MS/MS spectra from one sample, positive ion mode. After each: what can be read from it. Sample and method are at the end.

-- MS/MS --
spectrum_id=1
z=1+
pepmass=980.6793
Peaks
	(482.3294; 100) [C27H48NO4S+]
	(75.0263; 83) [C3H7S+]
	(428.2984; 51) [C27H42NOS+]
	(446.3074; 30) [C27H44NO2S+]
	(464.3186; 27) [C27H46NO3S+]
	(337.2517; 21)
	(92.0529; 19) [C3H10NS+]
	(319.2419; 18)
	(209.1320; 14)
	(174.0943; 11) [C8H16NOS+]
	(70.0651; 10) [C4H8N+]
	(213.1636; 9) [C16H21+]
	(86.0962; 9) [C5H12N+]
	(199.1481; 9) [C15H19+]
	(107.0854; 8) [C8H11+]
	(133.1011; 8) [C10H13+]
	(84.0804; 7) [C5H10N+]
	(227.1436; 6) [C16H19O+]
	(105.0695; 6) [C8H9+]
	(227.1804; 5)
	(185.1334; 5)
	(211.1482; 5) [C16H19+]
ID: Ion C54H98N3O8S2+, likely [2M+NH4]+ of C27H47NO4S; structure open. This ion alone may not settle the call. RT = 6.4 min

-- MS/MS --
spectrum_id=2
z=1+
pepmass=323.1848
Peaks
	(167.0703; 100) [C9H11O3+ loss of C9H16O2]
	(95.0855; 39) [C7H11+]
	(81.0697; 32) [C6H9+]
	(151.0755; 32) [C9H11O2+ loss of C9H16O3]
	(139.0755; 28) [C8H11O2+ loss of C10H16O3]
	(305.1738; 27) [C18H25O4+ loss of H2O]
	(287.1640; 23) [C18H23O3+ loss of 2 H2O]
	(123.1167; 21) [C9H15+]
	(93.0697; 18) [C7H9+]
	(151.1117; 16) [C10H15O+ loss of C8H12O4]
	(189.0911; 13) [C12H13O2+ loss of C6H14O3]
	(67.0542; 13) [C5H7+]
	(155.0700; 12) [C8H11O3+ loss of C10H16O2]
	(109.1010; 11) [C8H13+]
	(323.1860; 8) [C18H27O5+ (precursor)]
	(169.1225; 7) [C10H17O2+ loss of C8H10O3]
	(137.0595; 7) [C8H9O2+ loss of C10H18O3]
	(207.1006; 7) [C12H15O3+ loss of C6H12O2]
	(55.0545; 7) [C4H7+]
	(163.0744; 7) [C10H11O2+ loss of C8H16O3]
	(111.0804; 7) [C7H11O+]
	(69.0696; 6) [C5H9+]
ID: Composition C18H27O5+; not identified further. RT = 6.4 min

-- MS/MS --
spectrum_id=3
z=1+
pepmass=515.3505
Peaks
	(462.3026; 100) [C27H44NO3S+ loss of 2 H2O + NH3]
	(124.0425; 75) [C3H10NO2S+]
	(480.3156; 30) [C27H46NO4S+ loss of H2O + NH3]
	(321.2570; 13)
	(339.2675; 12) [C24H35O+ loss of C3H16N2O4S]
	(107.0857; 12) [C8H11+]
	(95.0855; 10) [C7H11+]
	(85.0648; 9) [C5H9O+]
	(121.1011; 9) [C9H13+]
	(119.0858; 9) [C9H11+]
	(81.0697; 8) [C6H9+]
	(91.0694; 8)
	(145.1017; 8) [C11H13+]
	(161.1326; 8) [C12H17+]
	(147.1163; 8) [C11H15+]
	(159.1167; 7) [C12H15+]
	(175.1481; 7) [C13H19+]
	(201.1638; 7) [C15H21+]
	(206.0842; 7) [C8H16NO3S+]
	(213.1633; 6)
	(149.1321; 6) [C11H17+]
	(93.0698; 6) [C7H9+]
ID: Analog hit: Taurochenodeoxycholic acid | CC(CCC(=O)NCCS(=O)(=O)O)C1CCC2C3C(O)CC4CC(O)CCC4(C)C3CCC12C | [M+NH4]+ | delta -1.9793 | +CH2 -O. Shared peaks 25, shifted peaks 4. Formula C27H47NO5S, [M+NH4]+. Treat the relationship as a lead only. RT = 6.4 min

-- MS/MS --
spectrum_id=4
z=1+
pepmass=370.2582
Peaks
	(291.1947; 100) [C18H27O3+ loss of C2H9NO2]
	(71.0854; 47) [C5H11+]
	(105.0697; 34) [C8H9+]
	(91.0541; 33) [C7H7+]
	(131.0851; 32) [C10H11+]
	(117.0700; 32) [C9H9+]
	(99.0803; 31) [C6H11O+]
	(81.0699; 30) [C6H9+]
	(309.2060; 26) [C18H29O4+ loss of C2H7NO]
	(129.0697; 24) [C10H9+]
	(161.0964; 23) [C11H13O+]
	(335.2211; 21) [C20H31O4+ loss of H2O + NH3]
	(79.0541; 19) [C6H7+]
	(317.2110; 18) [C20H29O3+ loss of 2 H2O + NH3]
	(67.0543; 18) [C5H7+]
	(273.1844; 17) [C18H25O2+ loss of C2H11NO3]
	(119.0858; 17) [C9H11+]
	(93.0696; 15) [C7H9+]
	(145.1008; 15) [C11H13+]
	(55.0544; 14) [C4H7+]
	(157.1011; 14) [C12H13+]
	(143.0859; 14) [C11H11+]
ID: Composition C20H36NO5+; not identified further. RT = 6.4 min

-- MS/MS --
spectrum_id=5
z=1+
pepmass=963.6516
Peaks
	(75.0262; 100) [C3H7S+]
	(428.2974; 53) [C27H42NOS+]
	(482.3297; 32) [C27H48NO4S+]
	(446.3079; 31) [C27H44NO2S+]
	(464.3191; 15) [C27H46NO3S+]
	(337.2514; 14)
	(92.0527; 13) [C3H10NS+]
	(209.1323; 10)
	(174.0948; 9) [C8H16NOS+]
	(319.2408; 8)
	(213.1633; 8) [C16H21+]
	(105.0699; 7) [C8H9+]
	(70.0651; 7) [C4H8N+]
	(199.1481; 6) [C15H19+]
	(107.0854; 6) [C8H11+]
	(131.0854; 6) [C10H11+]
	(119.0856; 6) [C9H11+]
	(81.0698; 6) [C6H9+]
	(227.1433; 5) [C16H19O+]
	(157.1013; 5) [C12H13+]
	(185.1327; 5) [C14H17+]
	(95.0853; 5) [C7H11+]
ID: Composition C54H95N2O8S2+; not identified further. Class: Steroids and steroid derivatives. RT = 6.4 min.
Ranked candidates for C27H47NO4S [2M+H]+: CSCCNC(=O)CCC(C)C1CCC2C3C(O)CC4CC(O)CCC4(C)C3CC(O)C12C (0.30); CSCCNC(=O)CCC(C)C1CCC2C3C(O)C(O)C4CC(O)CCC4(C)C3CCC12C (0.06); none of these (0.64)

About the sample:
Species: Mus musculus
Mass spectrometer: Q Exactive
Extract: 70% methanol
Material: cecum
Genotype: Baat knockout
Project: BAAT knockout mouse metabolome
